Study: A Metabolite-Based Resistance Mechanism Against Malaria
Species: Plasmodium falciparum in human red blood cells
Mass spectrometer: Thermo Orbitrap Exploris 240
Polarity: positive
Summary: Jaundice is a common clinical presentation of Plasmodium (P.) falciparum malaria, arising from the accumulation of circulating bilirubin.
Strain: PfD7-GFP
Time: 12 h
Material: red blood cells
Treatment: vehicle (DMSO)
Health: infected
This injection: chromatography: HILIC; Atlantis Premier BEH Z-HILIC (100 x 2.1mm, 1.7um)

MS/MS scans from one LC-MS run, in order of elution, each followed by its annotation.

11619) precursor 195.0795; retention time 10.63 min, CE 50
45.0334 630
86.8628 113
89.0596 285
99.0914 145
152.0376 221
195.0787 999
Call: Ion formula C6H15N2O3S+; adduct and structure open. Possibly formed in the source.
Peaks: 195.0787 = C6H15N2O3S+ (precursor); 152.0376 = C4H10NO3S+ loss of C2H5N; 99.0914 = C5H11N2+ loss of CH4O3S; 89.0596 = C4H9O2+ loss of C2H6N2OS; 45.0334 = C2H5O+ loss of C4H10N2O2S

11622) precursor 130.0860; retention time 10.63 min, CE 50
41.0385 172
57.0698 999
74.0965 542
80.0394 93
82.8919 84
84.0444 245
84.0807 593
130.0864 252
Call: C6H12NO2+; most likely C6H11NO2 as [M+H]+. No structure assigned.
Ranked candidates for C6H11NO2 [M+H]+: Pipecolic acid, O=C(O)C1CCCCN1 36%; N-(2-methylpropyl)-2-oxoacetamide, CC(C)CNC(=O)C=O 4%; other 60%
Peaks: 130.0864 = C6H12NO2+ (precursor); 84.0807 = C5H10N+ loss of CH2O2; 84.0444 = C4H6NO+ loss of C2H6O; 74.0965 = C4H12N+ loss of C2O2; 57.0698 = C4H9+ loss of C2H3NO2; 41.0385 = C3H5+ loss of C3H7NO2

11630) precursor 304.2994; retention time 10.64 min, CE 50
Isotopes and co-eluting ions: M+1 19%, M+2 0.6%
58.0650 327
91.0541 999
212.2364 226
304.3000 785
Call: Benzododecinium, CCCCCCCCCCCC[N+](C)(C)Cc1ccccc1 or a close isomer (C21H38N, [M]+). Class: Benzene and substituted derivatives.
Ranked candidates for C21H38N [M]+: Benzododecinium, CCCCCCCCCCCC[N+](C)(C)Cc1ccccc1 97%; other 3%
Peaks: 304.3000 = C21H38N+ (precursor); 212.2364 = C14H30N+ loss of C7H8; 91.0541 = C7H7+; 58.0650 = C3H8N+

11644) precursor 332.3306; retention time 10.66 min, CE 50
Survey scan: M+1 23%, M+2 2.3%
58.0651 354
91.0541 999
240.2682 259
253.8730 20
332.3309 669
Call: Ion formula C23H42N+; adduct and structure open. Class: Benzene and substituted derivatives.
Peaks: 332.3309 = C23H42N+ (precursor); 240.2682 = C16H34N+ loss of C7H8; 91.0541 = C7H7+; 58.0651 = C3H8N+

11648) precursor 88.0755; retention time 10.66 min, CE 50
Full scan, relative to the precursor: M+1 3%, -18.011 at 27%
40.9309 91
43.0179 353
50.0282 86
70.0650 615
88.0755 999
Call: Ion formula C4H10NO+; adduct and structure open. Possibly formed in the source.
Peaks: 88.0755 = C4H10NO+ (precursor); 70.0650 = C4H8N+ loss of H2O; 43.0179 = C2H3O+ loss of C2H7N

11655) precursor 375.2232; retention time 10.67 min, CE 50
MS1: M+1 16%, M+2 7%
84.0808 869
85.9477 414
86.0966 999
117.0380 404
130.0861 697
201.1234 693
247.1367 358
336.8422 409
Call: C16H31N4O6+; most likely C16H30N4O6 as [M+H]+. No structure assigned. Class: Polypeptides.
Peaks: 201.1234 = C9H17N2O3+ loss of C7H14N2O3; 130.0861 = C6H12NO2+; 86.0966 = C5H12N+; 84.0808 = C5H10N+

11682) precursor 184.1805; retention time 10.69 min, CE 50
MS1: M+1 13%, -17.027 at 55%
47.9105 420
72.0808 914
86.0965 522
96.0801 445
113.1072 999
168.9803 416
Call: Ion formula C10H22N3+; adduct and structure open.
Peaks: 113.1072 = C6H13N2+ loss of C4H9N; 96.0801 = C6H10N+ loss of C4H12N2; 86.0965 = C5H12N+ loss of C5H10N2; 72.0808 = C4H10N+ loss of C6H12N2

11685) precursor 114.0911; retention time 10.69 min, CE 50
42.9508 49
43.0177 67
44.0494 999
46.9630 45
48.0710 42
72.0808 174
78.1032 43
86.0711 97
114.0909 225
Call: Ion formula C6H12NO+; adduct and structure open.
Peaks: 114.0909 = C6H12NO+ (precursor); 72.0808 = C4H10N+ loss of C2H2O; 44.0494 = C2H6N+ loss of C4H6O; 43.0177 = C2H3O+ loss of C4H9N

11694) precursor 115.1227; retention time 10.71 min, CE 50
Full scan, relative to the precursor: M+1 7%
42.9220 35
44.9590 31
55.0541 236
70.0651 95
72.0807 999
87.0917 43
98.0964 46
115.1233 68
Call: C6H15N2+; most likely C6H14N2 as [M+H]+. No structure assigned.
Ranked candidates for C6H14N2 [M+H]+: 2,4,5-trimethylimidazolidine, CC1NC(C)C(C)N1 5%; 2-methyl-1,3-diazepane, CC1NCCCCN1 4%; N'-ethenylbutane-1,4-diamine, C=CNCCCCN 4%; 2-(aziridin-1-yl)-2-methylpropan-1-amine, CC(C)(CN)N1CC1 3%; other 84%
Peaks: 115.1233 = C6H15N2+ (precursor); 98.0964 = C6H12N+ loss of NH3; 87.0917 = C4H11N2+ loss of C2H4; 72.0807 = C4H10N+ loss of C2H5N; 70.0651 = C4H8N+ loss of C2H7N; 55.0541 = C4H7+ loss of C2H8N2

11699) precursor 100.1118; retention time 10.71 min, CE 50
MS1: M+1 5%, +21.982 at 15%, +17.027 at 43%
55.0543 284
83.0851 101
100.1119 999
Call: Ion formula C6H14N+; adduct and structure open.
Peaks: 100.1119 = C6H14N+ (precursor); 83.0851 = C6H11+ loss of NH3; 55.0543 = C4H7+ loss of C2H7N

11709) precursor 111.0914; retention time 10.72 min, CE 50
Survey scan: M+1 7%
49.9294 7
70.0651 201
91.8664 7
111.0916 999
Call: Ion formula C6H11N2+; adduct and structure open.
Peaks: 111.0916 = C6H11N2+ (precursor); 70.0651 = C4H8N+ loss of C2H3N

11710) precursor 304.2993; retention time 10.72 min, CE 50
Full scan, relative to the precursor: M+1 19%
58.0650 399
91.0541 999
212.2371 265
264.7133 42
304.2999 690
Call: Benzododecinium, CCCCCCCCCCCC[N+](C)(C)Cc1ccccc1 or a close isomer (C21H38N, [M]+). Class: Benzene and substituted derivatives.
Ranked candidates for C21H38N [M]+: Benzododecinium, CCCCCCCCCCCC[N+](C)(C)Cc1ccccc1 97%; other 3%
Peaks: 304.2999 = C21H38N+ (precursor); 212.2371 = C14H30N+ loss of C7H8; 91.0541 = C7H7+; 58.0650 = C3H8N+
